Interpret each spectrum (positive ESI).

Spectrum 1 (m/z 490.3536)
121.065 29 C8H9O+
161.132 67 C12H17+
255.211 43 C19H27+
273.223 94
274.225 35
383.294 73 C26H39O2+
384.298 20
412.322 97 C27H42NO2+
413.320 45
430.331 348 C27H44NO3+
431.341 120 C27H45NO3+•
472.341 57 C29H46NO4+
473.345 26
490.354 999 precursor
ID: Likely formula C29H47NO5 ([M+H]+, ion C29H48NO5+). (p = 0.93). Eluted at 4.3 min.
Candidates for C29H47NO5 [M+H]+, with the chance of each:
- CC(=O)OC1CC(CO)CNC12OC1CC3C4CCC5CC(O)CCC5(C)C4CCC3(C)C1C2C (in silico): 15%
- CC(=O)OC1CCC2(C)C(CCC3C2CCC2(C)C3CC3OC4(NCC(CO)CC4O)C(C)C32)C1 (in silico): 3%
- other: 82%

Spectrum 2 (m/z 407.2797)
145.101 100 C11H13+
159.116 109 C12H15+
307.239 152
325.252 365 C23H33O+
326.256 110
335.238 166 C24H31O+
343.266 122
353.248 388 C24H33O2+
354.248 106
371.257 826 C24H35O3+
372.258 171
389.268 999 C24H37O4+
390.273 188
407.278 182 precursor
ID: Tentative: 3-alpha-7-beta-12-keto (C24H38O5, [M+H]+), CC(CCC(=O)O)C1CCC2C3C(O)CC4CC(O)CCC4(C)C3CC(=O)C12C, or a close isomer. Eluted at 4.3 min.

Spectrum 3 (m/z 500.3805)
115.075 120 C6H11O2+
117.092 787 C6H13O2+
123.081 96
175.135 628 C12H17N+•
176.135 120
233.177 315 C15H23NO+•
291.215 363
309.230 108
349.258 128
444.308 173
483.352 999 C24H51O9+
484.357 231
485.353 113
500.376 607 precursor
ID: Ion formula C24H54NO9+; adduct and structure open. Likely class: Organooxygen compounds. (p = 0.98). Eluted at 4.4 min.

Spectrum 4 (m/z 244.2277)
86.062 45
100.073 113
104.071 56 C4H10NO2+
113.061 99 C6H9O2+
140.991 73
144.045 440
176.986 52
184.169 452 C11H22NO+
218.219 90
226.147 70
226.217 999 C14H28NO+
227.219 70
228.226 56
244.228 867 precursor
ID: Ion formula C14H30NO2+; adduct and structure open. (p = 0.93). Eluted at 4.5 min.

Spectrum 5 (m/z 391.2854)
145.100 106 C11H13+
147.117 77 C11H15+
161.133 133 C12H17+
199.148 79 C15H19+
201.165 120
215.181 213
309.257 169 C23H33+
327.268 282 C23H35O+
337.253 244 C24H33O+
355.263 719 C24H35O2+
356.267 107
373.275 999 C24H37O3+
374.278 262
391.285 249 precursor
ID: Ion formula C24H39O4+; adduct and structure open. Likely class: Steroids and steroid derivatives. (p = 1.00). Eluted at 4.9 min.

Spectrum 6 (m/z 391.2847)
145.101 58 C11H13+
147.117 92 C11H15+
161.132 75 C12H17+
201.164 61 C15H21+
215.180 105 C16H23+
309.259 179 C23H33+
327.268 382 C23H35O+
328.272 108
337.254 186 C24H33O+
355.263 688 C24H35O2+
356.268 177
373.274 999 C24H37O3+
374.277 241
391.284 334 precursor
ID: Level 3: C24H38O4 | [M+H]+ | 12-Ketolithocholic acid or isomer | CC(CCC(=O)O)C1CCC2C3CCC4CC(O)CCC4(C)C3CC(=O)C12C. Eluted at 4.9 min.

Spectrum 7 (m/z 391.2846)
147.117 65 C11H15+
161.133 56 C12H17+
201.166 60
213.163 54 C16H21+
215.180 99 C16H23+
309.257 152 C23H33+
327.268 371 C23H35O+
328.271 100
337.251 152 C24H33O+
355.263 597 C24H35O2+
356.267 138
373.274 999 C24H37O3+
374.278 250
391.285 249 precursor
ID: [M+H]+ of C24H38O4. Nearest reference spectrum 12-Ketolithocholic acid, OC(=O)CCC(C)C1CCC2C3CCC4CC(O)CCC4(C)C3CC(=O)C12C; the fit is partial, so an isomer is as likely. Eluted at 4.9 min.

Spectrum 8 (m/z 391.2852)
133.101 69 C10H13+
147.116 75 C11H15+
161.133 100 C12H17+
215.180 75 C16H23+
309.258 170 C23H33+
327.268 362 C23H35O+
328.274 76
337.251 238 C24H33O+
355.264 761 C24H35O2+
356.269 150
373.274 999 C24H37O3+
374.277 288
389.273 89
391.281 348 precursor
ID: Ion formula C24H39O4+; adduct and structure open. (p = 1.00). Eluted at 4.9 min.

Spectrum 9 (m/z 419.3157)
143.106 100 C8H15O2+
147.117 108 C11H15+
213.163 187 C16H21+
325.256 99
365.285 217 C26H37O+
366.284 112
383.294 999 C26H39O2+
384.304 287 C26H40O2+•
391.151 196
401.304 890 C26H41O3+
402.311 208
409.159 169
414.163 109
419.312 158 precursor
ID: Ion formula C26H43O4+; adduct and structure open. (p = 1.00). Eluted at 4.9 min.
Candidates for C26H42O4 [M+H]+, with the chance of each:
- CCC1C(=O)C2C3CCC(C(C)CCC(=O)O)C3(C)CCC2C2(C)CCC(O)CC12: 11%
- CC=C1C(O)C2C(CCC3(C)C(C(C)CCC(=O)O)CCC23)C2(C)CCC(O)CC12: 7%
- CC(=O)C1CC(O)CC2CCC3C4CCC(C(C)CCC(=O)O)C4(C)CCC3C21C: 5%
- other: 77%

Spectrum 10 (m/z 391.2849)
145.101 146 C11H13+
147.118 53
149.131 52
199.147 64 C15H19+
201.166 53
215.180 84 C16H23+
309.258 689 C23H33+
310.262 135
337.253 185 C24H33O+
355.263 850 C24H35O2+
356.269 206
373.274 999 C24H37O3+
374.277 219
391.285 214 precursor
ID: [M+H]+, C24H38O4, CC(CCC(=O)O)C1CCC2C3CCC4CC(O)CCC4(C)C3CC(=O)C12C, 12-Ketolithocholic acid [level 2]. Eluted at 5.1 min.

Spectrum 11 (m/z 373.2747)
95.088 179
131.086 139 C10H11+
143.083 125
145.101 502 C11H13+
149.130 300
161.134 144
185.128 118
199.147 149 C15H19+
227.176 123
309.257 611 C23H33+
337.255 249
355.263 999 C24H35O2+
356.261 163
373.275 300 precursor
ID: Ion formula C24H37O3+; adduct and structure open. Likely class: Steroids and steroid derivatives. (p = 0.99). Eluted at 5.1 min.

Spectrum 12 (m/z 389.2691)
145.101 73 C11H13+
147.117 135 C11H15+
199.149 71 C15H19+
213.162 48
307.244 47
309.258 40 C23H33+
325.253 418 C23H33O+
326.255 96
335.237 59 C24H31O+
353.247 177 C24H33O2+
371.258 999 C24H35O3+
372.262 254
373.271 56
389.270 119 precursor
ID: Ion formula C24H37O4+; adduct and structure open. (p = 1.00). Eluted at 5.1 min.

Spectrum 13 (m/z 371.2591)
133.101 136 C10H13+
145.101 119 C11H13+
147.116 555 C11H15+
157.098 102
169.101 121 C13H13+
197.134 132
199.150 164
213.165 134 C16H21+
307.244 234 C23H31+
325.252 644 C23H33O+
326.257 242
335.243 123
353.247 152 C24H33O2+
371.257 999 precursor
ID: Ion formula C24H35O3+; adduct and structure open. May be an in-source fragment. (p = 1.00). Eluted at 5.1 min.

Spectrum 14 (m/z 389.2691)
145.102 65 C11H13+
147.117 125 C11H15+
199.148 50 C15H19+
211.149 29
213.164 54 C16H21+
307.242 45 C23H31+
325.253 401 C23H33O+
326.257 92
335.236 57 C24H31O+
353.248 179 C24H33O2+
354.251 42
371.258 999 C24H35O3+
372.261 234
389.270 75 precursor
ID: Ion formula C24H37O4+; adduct and structure open. Likely class: Steroids and steroid derivatives. (p = 1.00). Eluted at 5.1 min.

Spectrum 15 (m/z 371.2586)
145.101 172 C11H13+
147.117 351 C11H15+
159.118 79
161.132 82 C12H17+
165.127 78 C11H17O+
199.148 183 C15H19+
211.148 81 C16H19+
213.164 77 C16H21+
307.241 139 C23H31+
325.252 918 C23H33O+
326.256 185
335.240 77
353.247 376 C24H33O2+
371.257 999 precursor
ID: Ion formula C24H35O3+; adduct and structure open. Likely class: Steroids and steroid derivatives. May be an in-source fragment. (p = 1.00). Eluted at 5.1 min.

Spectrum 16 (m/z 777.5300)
145.102 35
147.117 65 C11H15+
307.242 49 C23H31+
325.253 417 C23H33O+
326.257 99
335.237 60 C24H31O+
353.248 175 C24H33O2+
354.251 44
371.259 999 C24H35O3+
372.262 267
373.263 40
389.269 956 C24H37O4+
390.272 266
391.275 35
ID: Ion formula C48H73O8+; adduct and structure open. Likely class: Steroids and steroid derivatives. (p = 1.00). Eluted at 5.1 min.

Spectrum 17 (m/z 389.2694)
145.102 68 C11H13+
147.117 119 C11H15+
199.149 48 C15H19+
213.164 34
307.242 48 C23H31+
325.253 370 C23H33O+
326.257 85
335.237 55 C24H31O+
353.248 182 C24H33O2+
354.251 39
371.259 999 C24H35O3+
372.262 217
373.264 26
389.269 92 precursor
ID: Ion formula C24H37O4+; adduct and structure open. (p = 1.00). Eluted at 5.2 min.

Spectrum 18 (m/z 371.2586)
119.086 79 C9H11+
145.102 247 C11H13+
147.117 344 C11H15+
161.134 68
197.133 94 C15H17+
199.149 179 C15H19+
211.150 76
213.161 111
307.244 110
325.253 979 C23H33O+
326.257 195
335.234 80
353.247 331 C24H33O2+
371.259 999 precursor
ID: Ion formula C24H35O3+; adduct and structure open. Likely class: Steroids and steroid derivatives. May be an in-source fragment. (p = 1.00). Eluted at 5.2 min.

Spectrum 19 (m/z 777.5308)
147.119 40
307.244 64
325.254 340 C23H33O+
326.256 63
335.237 75 C24H31O+
353.248 138 C24H33O2+
354.254 42
371.259 983 C24H35O3+
372.261 257
373.264 33
389.269 999 C24H37O4+
390.271 298
391.279 36
445.227 31
ID: Ion formula C48H73O8+; adduct and structure open. Likely class: Steroids and steroid derivatives. (p = 1.00). Eluted at 5.2 min.

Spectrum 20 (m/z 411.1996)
79.056 11
95.086 9 C7H11+
107.085 17 C8H11+
121.099 15
149.132 132 C11H17+
150.134 9
187.152 8
291.158 23 C17H23O4+
349.200 18 C18H30NaO5+
351.179 157
352.180 21
405.162 9
409.223 109
411.200 999 precursor
ID: Likely formula C19H32O8 ([M+Na]+, ion C19H32NaO8+). Likely class: Carboxylic acids and derivatives. (p = 0.96). Eluted at 5.2 min.

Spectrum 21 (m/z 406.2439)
81.071 40 C6H9+
93.070 119 C7H9+
107.086 165 C8H11+
121.102 78 C9H13+
149.132 999 C11H17+
150.140 106
189.164 41 C14H21+
207.169 38
209.155 81
267.194 39
269.175 113 C15H25O4+
329.197 531 C17H29O6+
330.200 78
404.353 35
ID: Likely formula C19H32O8 ([M+NH4]+, ion C19H36NO8+). (p = 0.97). Eluted at 5.2 min.

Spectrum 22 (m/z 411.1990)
79.053 10 C6H7+
93.069 23 C7H9+
107.087 28
121.103 26
149.133 120 C11H17+
150.139 28
231.140 9
231.172 9 C14H24NaO+
291.157 36 C15H24NaO4+
351.178 131 C17H28NaO6+
352.183 19
405.158 11
409.219 44
411.199 999 precursor
ID: Likely formula C19H32O8 ([M+Na]+, ion C19H32NaO8+). Likely class: Carboxylic acids and derivatives. (p = 0.97). Eluted at 5.2 min.

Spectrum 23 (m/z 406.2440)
79.054 38
93.069 51
95.086 34
107.085 160 C8H11+
121.101 52 C9H13+
149.133 999 C11H17+
150.135 92
167.144 25
209.154 27
267.199 24
269.171 95
329.196 639 C17H29O6+
330.204 117
406.238 45
ID: Likely formula C19H32O8 ([M+NH4]+, ion C19H36NO8+). Likely class: Carboxylic acids and derivatives. (p = 0.98). Eluted at 5.2 min.

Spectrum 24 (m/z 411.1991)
93.070 16 C7H9+
107.085 26 C8H11+
121.100 20 C9H13+
133.103 11
149.133 137 C11H17+
150.137 20
161.131 10
291.159 17 C17H23O4+
329.199 12
351.180 91
352.185 26
405.155 16
409.225 35
411.199 999 precursor
ID: Likely formula C19H32O8 ([M+Na]+, ion C19H32NaO8+). Likely class: Carboxylic acids and derivatives. (p = 0.96). Eluted at 5.3 min.

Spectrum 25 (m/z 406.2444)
79.053 49
93.071 51 C7H9+
107.085 114 C8H11+
121.100 68
147.114 37
149.132 999 C11H17+
150.136 88
189.172 29
209.158 42
267.194 29
269.178 104 C18H23NO+•
327.218 29
329.194 503 C17H29O6+
330.202 132
ID: Likely formula C19H32O8 ([M+NH4]+, ion C19H36NO8+). Likely class: Carboxylic acids and derivatives. (p = 0.97). Eluted at 5.3 min.

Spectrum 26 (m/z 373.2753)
133.102 107 C10H13+
149.063 104
159.113 89
161.133 180 C12H17+
213.164 117 C16H21+
227.183 77
255.211 77 C19H27+
319.239 71
337.254 380 C24H33O+
338.256 136
355.263 999 C24H35O2+
356.264 190
371.165 167
373.275 483 precursor
ID: Ion formula C24H37O3+; adduct and structure open. Likely class: Steroids and steroid derivatives. (p = 0.92). Eluted at 5.4 min.

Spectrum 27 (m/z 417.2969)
106.050 192 C3H8NO3+
116.032 82
145.060 103 C5H9N2O3+
163.073 269
177.164 126 C13H21+
237.222 129 C16H29O+
266.251 102
284.259 97 C17H34NO2+
294.244 116 C18H32NO2+
312.254 999 C18H34NO3+
313.255 213
341.218 65
399.287 464 C21H39N2O5+
415.285 74
ID: Likely formula C21H40N2O6 ([M+H]+, ion C21H41N2O6+). (p = 0.93). Eluted at 5.6 min.
Candidates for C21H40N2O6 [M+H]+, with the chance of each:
- CCCCCCCCCCCCCC(O)CC(=O)NCC(=O)NC(CO)C(=O)O (in silico): 20%
- CC(C)CCCCCCCCCCC(O)CC(=O)NCC(=O)NC(CO)C(=O)O (in silico): 4%
- other: 76%

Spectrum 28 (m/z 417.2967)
106.050 338 C3H8NO3+
116.034 36
145.061 234 C5H9N2O3+
149.132 33
163.072 152
237.223 96 C16H29O+
284.257 95 C17H34NO2+
294.235 56
312.254 999 C18H34NO3+
313.258 191
381.276 84 C21H37N2O4+
399.284 490 C21H39N2O5+
400.288 85
417.299 55 precursor
ID: Likely formula C21H40N2O6 ([M+H]+, ion C21H41N2O6+). Likely class: Carboxylic acids and derivatives. (p = 0.96). Eluted at 5.7 min.
Candidates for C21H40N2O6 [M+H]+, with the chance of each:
- CCCCCCCCCCCCCC(O)CC(=O)NCC(=O)NC(CO)C(=O)O (in silico): 20%
- CC(C)CCCCCCCCCCC(O)CC(=O)NCC(=O)NC(CO)C(=O)O (in silico): 4%
- other: 76%

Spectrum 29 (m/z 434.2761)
121.101 258 C9H13+
135.117 222 C10H15+
175.150 168
177.164 999 C13H21+
178.167 208
217.194 235 C16H25+
235.203 113
237.184 392 C15H25O2+
295.226 115 C18H31O3+
297.203 802
317.172 136
357.228 657 C19H33O6+
358.234 233
377.224 118
ID: Likely formula C21H36O8 ([M+NH4]+, ion C21H40NO8+). Likely class: Carboxylic acids and derivatives. (p = 0.94). Eluted at 5.7 min.
Candidates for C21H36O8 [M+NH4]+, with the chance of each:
- [7-acetyloxy-4,4-bis(3-acetyloxypropyl)heptyl] acetate, CC(=O)OCCCC(CCCOC(C)=O)(CCCOC(C)=O)CCCOC(C)=O: 7%
- [(2S,3S,4R)-2,3,4-triacetyloxytridecyl] acetate, CCCCCCCCCC(OC(C)=O)C(OC(C)=O)C(COC(C)=O)OC(C)=O: 5%
- other: 88%

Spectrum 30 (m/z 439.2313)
81.070 17 C6H9+
95.084 32
119.089 13
121.102 19 C9H13+
177.166 36
217.197 13
259.170 18
319.189 77
377.229 25 C20H34NaO5+
379.211 143
380.211 35
423.328 38
437.252 127
439.230 999 precursor
ID: Likely formula C21H36O8 ([M+Na]+, ion C21H36NaO8+). Likely class: Carboxylic acids and derivatives. (p = 0.94). Eluted at 5.7 min.

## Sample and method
Organism or sample type: Homo sapiens
Instrument: maXis impact HD
Sample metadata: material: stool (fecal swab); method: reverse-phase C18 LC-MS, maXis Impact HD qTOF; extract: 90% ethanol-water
Dataset: American Gut Phase 1 - Metabolomics
Keywords: human, stool, fecal, metabolome
Accession: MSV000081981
